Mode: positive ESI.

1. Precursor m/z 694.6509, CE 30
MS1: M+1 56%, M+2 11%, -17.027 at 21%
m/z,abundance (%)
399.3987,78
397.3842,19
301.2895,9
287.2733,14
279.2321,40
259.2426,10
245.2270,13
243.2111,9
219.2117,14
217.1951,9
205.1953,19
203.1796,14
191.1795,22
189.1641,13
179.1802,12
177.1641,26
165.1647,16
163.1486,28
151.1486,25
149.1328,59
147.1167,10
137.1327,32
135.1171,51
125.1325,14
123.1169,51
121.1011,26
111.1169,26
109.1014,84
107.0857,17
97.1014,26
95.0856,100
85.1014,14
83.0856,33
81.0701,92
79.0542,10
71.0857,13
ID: Ion C47H84NO2+, likely [M+NH4]+ of C47H80O2; structure open. Confidence 0.99. tR 10.5 min.
Fragment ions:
  71.0857: C5H11+
  79.0542: C6H7+
  81.0701: C6H9+
  83.0856: C6H11+
  85.1014: C6H13+
  95.0856: C7H11+
  97.1014: C7H13+
  107.0857: C8H11+
  109.1014: C8H13+
  111.1169: C8H15+
  123.1169: C9H15+
  125.1325: C9H17+
  135.1171: C10H15+
  137.1327: C10H17+
  147.1167: C11H15+
  149.1328: C11H17+
  151.1486: C11H19+
  163.1486: C12H19+
  165.1647: C12H21+
  177.1641: C13H21+
  179.1802: C13H23+
  189.1641: C14H21+
  191.1795: C14H23+
  203.1796: C15H23+
  205.1953: C15H25+
  217.1951: C16H25+
  219.2117: C16H27+
  243.2111: C18H27+
  245.2270: C18H29+
  259.2426: C19H31+
  279.2321: C18H31O2+
  287.2733: C21H35+
  301.2895: C22H37+
  397.3842: C29H49+
  399.3987: C29H51+
Structure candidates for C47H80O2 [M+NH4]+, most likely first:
  CCC=CCC=CCC=CCCCCCCCC(=O)OC1CCC2(C)C(CCC3C2CCC2(C)C(C(C)CCC(CC)C(C)C)CCC32)C1: 0.29
  CCC=CCC=CCC=CCCCCCCCC(=O)OCCC(CCC(C)C1CCC2C3CCC4CCCCC4(C)C3CCC12C)C(C)C: 0.17
  CCC=CCCC=CC=CCCCCCCCC(=O)OC1CCC2(C)C(CCC3C2CCC2(C)C(C(C)CCCC(C)(C)CC)CCC32)C1: 0.03
  something else: 0.51

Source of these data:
Source: Arabidopsis thaliana
Instrument: Thermo Q Exactive HF hybrid Orbitrap
This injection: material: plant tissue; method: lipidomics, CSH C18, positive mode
Title: Arabidopsis Nit1 knockout metabolomics
